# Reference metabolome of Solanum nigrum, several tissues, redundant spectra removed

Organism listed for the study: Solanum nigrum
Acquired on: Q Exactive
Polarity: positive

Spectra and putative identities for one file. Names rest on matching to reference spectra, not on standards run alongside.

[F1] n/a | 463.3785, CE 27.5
57.071 35 (C4H9+)
69.071 27 (C5H9+)
71.086 24 (C5H11+)
81.071 17 (C6H9+)
83.086 15 (C6H11+)
85.102 15 (C6H13+)
95.086 15 (C7H11+)
125.060 15 (C7H9O2+)
127.076 44 (C7H11O2+)
139.075 100 (C8H11O2+)
347.331 17 (C24H43O+ (loss of C5H8O3))
417.373 18 (C28H49O2+ (loss of CH2O2))
445.368 60 (C29H49O3+ (loss of H2O))
463.379 66 (C29H51O4+ (precursor))
Call: Ion formula C29H51O4+; adduct and structure open. Estimated probability 0.98.

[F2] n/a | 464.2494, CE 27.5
67.055 15 (C5H7+)
79.055 17 (C6H7+)
81.034 100 (C5H5O+)
81.070 15 (C6H9+)
83.086 25 (C6H11+)
91.055 20 (C7H7+)
95.050 29 (C6H7O+)
105.070 15 (C8H9+)
111.081 12 (C7H11O+)
175.112 14 (C12H15O+)
193.122 83 (C12H17O2+)
267.159 61 (C15H23O4+ (loss of C6H15NO6))
285.170 65 (C15H25O5+ (loss of C6H13NO5))
309.168 11
Call: C21H38NO10+; most likely C21H34O10 as [M+NH4]+. No structure assigned. Estimated probability 0.99.

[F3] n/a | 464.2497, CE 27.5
67.055 17 (C5H7+)
79.055 16 (C6H7+)
81.034 100 (C5H5O+)
81.071 21 (C6H9+)
83.086 24 (C6H11+)
91.055 20 (C7H7+)
93.071 13 (C7H9+)
95.050 33 (C6H7O+)
105.071 17 (C8H9+)
119.086 13 (C9H11+)
175.112 17 (C12H15O+)
193.123 92 (C12H17O2+)
267.159 51 (C15H23O4+ (loss of C6H15NO6))
285.170 83 (C15H25O5+ (loss of C6H13NO5))
Call: C21H38NO10+; most likely C21H34O10 as [M+NH4]+. No structure assigned. Estimated probability 0.99.

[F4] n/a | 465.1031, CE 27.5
61.029 6 (C2H5O2+)
85.029 6 (C4H5O2+)
91.040 4 (C3H7O3+)
97.029 3 (C5H5O2+)
137.024 4 (C7H5O3+)
153.018 4 (C7H5O4+)
229.050 4 (C13H9O4+)
257.044 3
303.050 100 (C15H11O7+ (loss of C6H10O5))
Call: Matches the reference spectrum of Hyperoside. Formula C21H20O12, ion [M+H]+, structure O=c1c(OC2OC(CO)C(O)C(O)C2O)c(-c2ccc(O)c(O)c2)oc2cc(O)cc(O)c12. Could also be Isoquercitroside (O=c1c(OC2OC(C(O)CO)C(O)C2O)c(-c2ccc(O)c(O)c2)oc2cc(O)cc(O)c12).

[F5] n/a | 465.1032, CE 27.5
61.029 6 (C2H5O2+)
81.034 5 (C5H5O+)
85.029 9 (C4H5O2+)
97.029 4 (C5H5O2+)
137.023 5 (C7H5O3+)
153.018 5 (C7H5O4+)
229.049 5 (C13H9O4+)
243.088 6
244.096 4
303.050 100 (C15H11O7+ (loss of C6H10O5))
315.050 5
345.061 4
378.154 5
465.103 4 (C21H21O12+ (precursor))
Call: Tentative: Hyperoside (C21H20O12, [M+H]+), O=c1c(OC2OC(CO)C(O)C(O)C2O)c(-c2ccc(O)c(O)c2)oc2cc(O)cc(O)c12, or a close isomer. The spectrum does not separate it from Isoquercitroside (O=c1c(OC2OC(C(O)CO)C(O)C2O)c(-c2ccc(O)c(O)c2)oc2cc(O)cc(O)c12).

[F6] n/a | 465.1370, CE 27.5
67.055 2 (C5H7+)
79.055 2 (C6H7+)
81.071 3 (C6H9+)
85.029 2 (C4H5O2+)
91.055 2 (C7H7+)
93.070 2 (C7H9+)
105.070 2 (C8H9+)
107.086 2 (C8H11+)
216.076 11 (C11H13NaO3+•)
217.084 8 (C11H14NaO3+)
271.043 3 (C9H12NaO8+ (loss of C11H14O3))
379.136 5 (C17H24NaO8+ (loss of C3H2O3))
421.147 28 (C19H26NaO9+ (loss of CO2))
465.137 100 (C20H26NaO11+ (precursor))
Call: C20H26NaO11+; most likely C20H26O11 as [M+Na]+. No structure assigned. Estimated probability 0.98.

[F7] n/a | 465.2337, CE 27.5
55.055 13 (C4H7+)
57.071 16 (C4H9+)
69.034 15 (C4H5O+)
69.071 62 (C5H9+)
73.066 12 (C4H9O+)
81.034 15 (C5H5O+)
85.029 36 (C4H5O2+)
87.008 21 (C3H3O3+)
89.060 34 (C4H9O2+)
97.029 22 (C5H5O2+)
105.019 23 (C3H5O4+)
111.117 79 (C8H15+)
127.039 25 (C6H7O3+)
129.128 100 (C8H17O+)
Call: Ion formula C21H37O11+; adduct and structure open. Estimated probability 0.98.

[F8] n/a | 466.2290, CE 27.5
69.034 30 (C4H5O+)
81.071 45 (C6H9+)
85.029 72 (C4H5O2+)
87.008 28 (C3H3O3+)
97.029 25 (C5H5O2+)
105.019 44 (C3H5O4+)
105.070 22 (C8H9+)
109.029 27 (C6H5O2+)
121.102 20 (C9H13+)
123.117 100 (C9H15+)
127.039 42 (C6H7O3+)
147.117 65 (C11H15+)
165.128 100 (C11H17O+)
183.138 41 (C11H19O2+)
Call: C20H36NO11+; most likely C20H32O11 as [M+NH4]+. No structure assigned. Estimated probability 0.99.

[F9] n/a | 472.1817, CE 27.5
55.019 11 (C3H3O+)
69.034 33 (C4H5O+)
81.034 37 (C5H5O+)
85.029 98 (C4H5O2+)
87.008 42 (C3H3O3+)
97.029 65 (C5H5O2+)
99.045 21 (C5H7O2+)
105.019 60 (C3H5O4+)
105.034 24 (C7H5O+)
109.029 42 (C6H5O2+)
127.039 100 (C6H7O3+)
145.050 60 (C6H9O4+)
159.029 27 (C6H7O5+)
231.050 30 (C9H11O7+)
Call: C21H30NO11+; most likely C21H26O11 as [M+NH4]+. No structure assigned. Estimated probability 0.98.

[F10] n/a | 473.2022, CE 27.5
70.066 23
85.029 16 (C4H5O2+)
86.097 26
95.086 83 (C7H11+)
105.070 20 (C8H9+)
119.086 50 (C9H11+)
121.102 18 (C9H13+)
133.102 23 (C10H13+)
135.117 79 (C10H15+)
147.117 29 (C11H15+)
149.096 27 (C10H13O+)
161.133 100 (C12H17+)
189.127 78 (C13H17O+)
207.138 75 (C13H19O2+)
Call: Level 4: C22H32O11 | [M+H]+.

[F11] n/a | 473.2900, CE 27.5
67.055 46 (C5H7+)
79.055 57 (C6H7+)
81.034 88 (C5H5O+)
81.071 36 (C6H9+)
91.055 57 (C7H7+)
93.070 47 (C7H9+)
95.050 36 (C6H7O+)
105.070 36 (C8H9+)
119.086 26 (C9H11+)
129.070 20 (C10H9+)
147.117 23 (C11H15+)
193.122 22 (C12H17O2+)
207.138 22 (C13H19O2+)
473.290 100 (C28H41O6+ (precursor))
Call: Ion formula C28H41O6+; adduct and structure open. Estimated probability 0.98.

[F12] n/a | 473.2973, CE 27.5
69.071 7 (C5H9+)
70.066 3
72.082 17 (C4H10N+)
86.097 100 (C5H12N+)
148.061 7 (C5H10NO4+)
185.165 21 (C10H21N2O+)
213.160 22 (C11H21N2O2+)
261.145 36 (C11H21N2O5+)
326.244 4 (C17H32N3O3+ (loss of C5H9NO4))
Call: C22H41N4O7+; most likely C22H40N4O7 as [M+H]+. No structure assigned. Estimated probability 0.97.

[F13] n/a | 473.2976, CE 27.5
69.071 5 (C5H9+)
72.082 22 (C4H10N+)
86.097 100 (C5H12N+)
148.061 8 (C5H10NO4+)
163.112 5 (C11H15O+)
185.165 20 (C10H21N2O+)
213.160 22 (C11H21N2O2+)
261.145 40 (C11H21N2O5+)
326.244 5 (C17H32N3O3+ (loss of C5H9NO4))
Call: C22H41N4O7+; most likely C22H40N4O7 as [M+H]+. No structure assigned. Estimated probability 0.97.

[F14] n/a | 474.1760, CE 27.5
89.039 5 (C7H5+)
117.034 17 (C8H5O+)
145.028 49 (C9H5O2+)
145.065 4 (C10H9O+)
149.060 5 (C9H9O2+)
177.055 100 (C10H9O3+)
312.123 25 (C18H18NO4+ (loss of C6H10O5))
Call: Ion formula probably C24H28NO9+. Estimated probability 0.88.

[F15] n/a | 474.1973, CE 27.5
72.082 13 (C4H10N+)
85.029 14 (C4H5O2+)
85.065 36 (C5H9O+)
86.097 14 (C5H12N+)
119.049 34 (C8H7O+)
123.044 57 (C7H7O2+)
136.076 23 (C8H10NO+)
145.029 33 (C9H5O2+)
147.044 26 (C9H7O2+)
165.055 60 (C9H9O3+)
177.055 61 (C10H9O3+)
180.088 13
266.139 31 (C14H20NO4+)
312.146 100 (C15H22NO6+ (loss of C6H10O5))
Call: Ion formula probably C21H32NO11+. Estimated probability 0.85.

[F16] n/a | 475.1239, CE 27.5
65.039 6 (C5H5+)
91.055 100 (C7H7+)
93.034 4 (C6H5O+)
105.070 4 (C8H9+)
191.034 6 (C10H7O4+)
215.034 4
233.045 7 (C12H9O5+)
239.070 5 (C15H11O3+)
293.081 15 (C18H13O4+ (loss of C5H10O7))
311.092 8 (C18H15O5+ (loss of C5H8O6))
317.080 4
335.092 22 (C20H15O5+ (loss of C3H8O6))
353.102 9 (C20H17O6+ (loss of C3H6O5))
439.102 7 (C23H19O9+ (loss of 2 H2O))
Call: Ion formula probably C23H23O11+. Estimated probability 0.83.

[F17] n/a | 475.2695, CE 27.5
55.055 18 (C4H7+)
67.055 25 (C5H7+)
79.055 25 (C6H7+)
81.071 21 (C6H9+)
91.055 17 (C7H7+)
93.071 14 (C7H9+)
95.086 13 (C7H11+)
105.070 15 (C8H9+)
161.060 18 (C10H9O2+)
289.143 14 (C17H21O4+ (loss of C10H18O3))
383.222 55 (C24H31O4+ (loss of C3H8O3))
401.233 23 (C24H33O5+ (loss of C3H6O2))
457.259 54 (C27H37O6+ (loss of H2O))
475.270 100 (C27H39O7+ (precursor))
Call: Ion formula C27H39O7+; adduct and structure open. Estimated probability 0.97.

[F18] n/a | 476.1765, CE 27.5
57.034 15 (C3H5O+)
69.034 51 (C4H5O+)
85.029 32 (C4H5O2+)
87.045 32 (C4H7O2+)
91.055 6 (C7H7+)
97.029 40 (C5H5O2+)
115.039 53 (C5H7O3+)
119.050 18 (C8H7O+)
133.050 53 (C5H9O4+)
147.044 100 (C9H7O2+)
150.076 18 (C5H12NO4+)
165.055 55 (C9H9O3+)
189.055 7 (C11H9O3+)
207.065 10 (C11H11O4+)
Call: Ion formula C20H30NO12+; adduct and structure open. Estimated probability 1.00.

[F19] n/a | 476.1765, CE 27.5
69.034 12 (C4H5O+)
81.034 14 (C5H5O+)
85.029 32 (C4H5O2+)
87.008 12 (C3H3O3+)
89.060 24 (C4H9O2+)
97.029 13 (C5H5O2+)
105.019 9 (C3H5O4+)
109.029 16 (C6H5O2+)
127.039 22 (C6H7O3+)
133.086 15 (C6H13O3+)
145.050 10 (C6H9O4+)
167.070 100 (C9H11O3+)
193.086 17 (C11H13O3+)
211.097 14 (C11H15O4+)
Call: Ion formula C20H30NO12+; adduct and structure open. Estimated probability 0.98.

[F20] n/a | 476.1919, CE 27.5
70.066 3
85.029 5 (C4H5O2+)
86.097 3
89.039 3
91.055 5 (C7H7+)
93.070 7 (C7H9+)
103.055 5 (C8H7+)
117.034 17 (C8H5O+)
121.065 47 (C8H9O+)
145.028 53 (C9H5O2+)
149.060 5 (C9H9O2+)
177.055 100 (C10H9O3+)
314.139 85 (C18H20NO4+ (loss of C6H10O5))
Call: C24H30NO9+; most likely C24H29NO9 as [M+H]+. No structure assigned. Estimated probability 0.98.
Candidates for C24H29NO9 [M+H]+, with the chance of each: COc1cc(C=CC(=O)NCCc2ccc(O)cc2)ccc1OC1OC(CO)C(O)C(O)C1O, p=0.47; N-feruloyl tyramine-4-O-glucoside, COc1cc(C=CC(=O)NCCc2ccc(OC3OC(CO)C(O)C(O)C3O)cc2)ccc1O, p=0.30; other, p=0.23

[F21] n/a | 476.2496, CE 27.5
69.071 6 (C5H9+)
81.034 4 (C5H5O+)
85.029 8 (C4H5O2+)
87.008 3
91.055 3
95.086 5 (C7H11+)
105.019 3
105.070 7 (C8H9+)
119.086 29 (C9H11+)
127.039 5 (C6H7O3+)
133.101 25 (C10H13+)
147.117 5 (C11H15+)
175.148 100 (C13H19+)
193.159 5 (C13H21O+)
Call: C22H38NO10+; most likely C22H34O10 as [M+NH4]+. No structure assigned. Estimated probability 0.99.

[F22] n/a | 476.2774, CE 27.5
55.055 7 (C4H7+)
57.034 7 (C3H5O+)
67.055 27 (C5H7+)
69.071 7 (C5H9+)
79.055 14 (C6H7+)
81.071 24 (C6H9+)
91.055 7 (C7H7+)
93.070 15 (C7H9+)
95.086 18 (C7H11+)
105.070 4
107.086 7 (C8H11+)
109.102 7 (C8H13+)
121.101 6 (C9H13+)
335.258 100 (C21H35O3+ (loss of C2H8NO4P))
Call: LPE 18:3, C23H42NO7P, [M+H]+; lysophosphatidylethanolamine by its class-specific fragments. Double-bond position and branching are not determined.

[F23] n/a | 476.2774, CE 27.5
55.055 9 (C4H7+)
62.061 37 (C2H8NO+)
67.055 31 (C5H7+)
69.071 9 (C5H9+)
79.055 19 (C6H7+)
81.071 24 (C6H9+)
91.055 11 (C7H7+)
93.071 18 (C7H9+)
95.086 20 (C7H11+)
98.985 9 (H4O4P+)
107.086 10 (C8H11+)
304.264 21 (C20H34NO+ (loss of C3H9O6P))
335.258 100 (C21H35O3+ (loss of C2H8NO4P))
458.266 8
Call: Level 3: LPE 18:3 | C23H42NO7P | [M+H]+.

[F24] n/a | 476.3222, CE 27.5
67.055 10 (C5H7+)
79.055 10 (C6H7+)
81.071 26 (C6H9+)
82.066 29 (C5H8N+)
94.066 36 (C6H8N+)
108.081 20 (C7H10N+)
109.102 8 (C8H13+)
124.076 16 (C7H10NO+)
136.076 14 (C8H10NO+)
142.086 44 (C7H12NO2+)
154.086 100 (C8H12NO2+)
172.097 11 (C8H14NO3+)
422.290 44 (C24H40NO5+ (loss of 3 H2O))
440.301 41 (C24H42NO6+ (loss of 2 H2O))
Call: C24H46NO8+; most likely C24H45NO8 as [M+H]+. No structure assigned. Estimated probability 0.96.

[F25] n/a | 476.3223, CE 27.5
67.055 14 (C5H7+)
79.055 12 (C6H7+)
81.071 31 (C6H9+)
82.066 27 (C5H8N+)
91.055 12 (C7H7+)
94.066 33 (C6H8N+)
108.081 18 (C7H10N+)
124.076 16 (C7H10NO+)
136.076 12 (C8H10NO+)
142.086 47 (C7H12NO2+)
154.086 100 (C8H12NO2+)
172.097 11 (C8H14NO3+)
422.290 62 (C24H40NO5+ (loss of 3 H2O))
440.301 28 (C24H42NO6+ (loss of 2 H2O))
Call: C24H46NO8+; most likely C24H45NO8 as [M+H]+. No structure assigned. Estimated probability 0.94.

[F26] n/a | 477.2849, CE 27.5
55.055 50 (C4H7+)
67.055 49 (C5H7+)
79.055 55 (C6H7+)
81.034 30 (C5H5O+)
81.071 39 (C6H9+)
91.055 32 (C7H7+)
93.070 29 (C7H9+)
97.102 42 (C7H13+)
125.096 34 (C8H13O+)
267.159 29 (C15H23O4+)
367.227 56 (C24H31O3+ (loss of C3H10O4))
385.237 90 (C24H33O4+ (loss of C3H8O3))
459.274 100 (C27H39O6+ (loss of H2O))
477.285 62 (C27H41O7+ (precursor))
Call: Ion formula C27H41O7+; adduct and structure open. Estimated probability 0.94.

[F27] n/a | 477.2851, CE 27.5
55.055 60 (C4H7+)
67.055 54 (C5H7+)
79.055 60 (C6H7+)
81.034 50 (C5H5O+)
81.071 51 (C6H9+)
91.055 48 (C7H7+)
93.070 34 (C7H9+)
97.102 49 (C7H13+)
105.070 34 (C8H9+)
125.096 38 (C8H13O+)
367.227 53 (C24H31O3+ (loss of C3H10O4))
385.237 100 (C24H33O4+ (loss of C3H8O3))
459.274 95 (C27H39O6+ (loss of H2O))
477.285 66 (C27H41O7+ (precursor))
Call: Ion formula C27H41O7+; adduct and structure open. Estimated probability 0.95.

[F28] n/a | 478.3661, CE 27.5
60.082 16 (C3H10N+)
71.074 7
86.097 55 (C5H12N+)
98.985 6 (H4O4P+)
104.107 100 (C5H14NO+)
125.000 33 (C2H6O4P+)
184.073 73 (C5H15NO4P+)
478.367 37 (C25H53NO5P+ (precursor))
Call: Ion formula C25H53NO5P+; adduct and structure open. Estimated probability 0.99.

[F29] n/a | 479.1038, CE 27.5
69.034 48 (C4H5O+)
81.034 60 (C5H5O+)
83.050 12 (C5H7O+)
85.029 68 (C4H5O2+)
86.097 9
87.008 22 (C3H3O3+)
97.029 16 (C5H5O2+)
99.045 20 (C5H7O2+)
109.029 46 (C6H5O2+)
127.039 100 (C6H7O3+)
189.040 14 (C7H9O6+)
231.050 10 (C9H11O7+)
273.061 15 (C11H13O8+)
461.094 15 (C18H21O14+ (loss of H2O))
Call: Ion formula probably C18H23O15+. Estimated probability 0.77.

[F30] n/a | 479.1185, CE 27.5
61.029 5 (C2H5O2+)
85.029 5 (C4H5O2+)
167.034 4 (C8H7O4+)
243.066 3 (C14H11O4+)
274.047 3
317.066 100 (C16H13O7+ (loss of C6H10O5))
Call: [M+H]+ of Rhamnetin 3-galactoside (C22H22O12); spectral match. O1C(CO)C(O)C(O)C(O)C1Oc1c(-c2ccc(O)c(O)c2)oc2cc(OC)cc(O)c2c1=O Stereochemistry is not determined.

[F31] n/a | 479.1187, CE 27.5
61.029 5 (C2H5O2+)
81.034 7 (C5H5O+)
85.029 5 (C4H5O2+)
137.023 4
167.034 4
193.122 5 (C12H17O2+)
243.066 4
267.159 4
274.047 4
285.170 3
302.042 5
317.066 100 (C16H13O7+ (loss of C6H10O5))
479.118 4 (C22H23O12+ (precursor))
Call: Ion formula C22H23O12+; adduct and structure open. Class: Flavonoids. Estimated probability 1.00.

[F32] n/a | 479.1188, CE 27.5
61.029 6 (C2H5O2+)
85.029 5 (C4H5O2+)
167.034 4 (C8H7O4+)
243.065 4 (C14H11O4+)
274.047 3
317.066 100 (C16H13O7+ (loss of C6H10O5))
Call: C22H22O12, seen as [M+H]+. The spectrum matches Rhamnetin 3-galactoside, COc1cc(O)c2c(=O)c(OC3OC(CO)C(O)C(O)C3O)c(-c3ccc(O)c(O)c3)oc2c1 (MSI level 2). Stereochemistry is not determined.

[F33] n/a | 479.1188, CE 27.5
61.029 6 (C2H5O2+)
85.029 5 (C4H5O2+)
91.040 3
167.034 3
243.065 4 (C14H11O4+)
274.047 3
317.066 100 (C16H13O7+ (loss of C6H10O5))
Call: Ion formula C22H23O12+; adduct and structure open. Estimated probability 1.00.
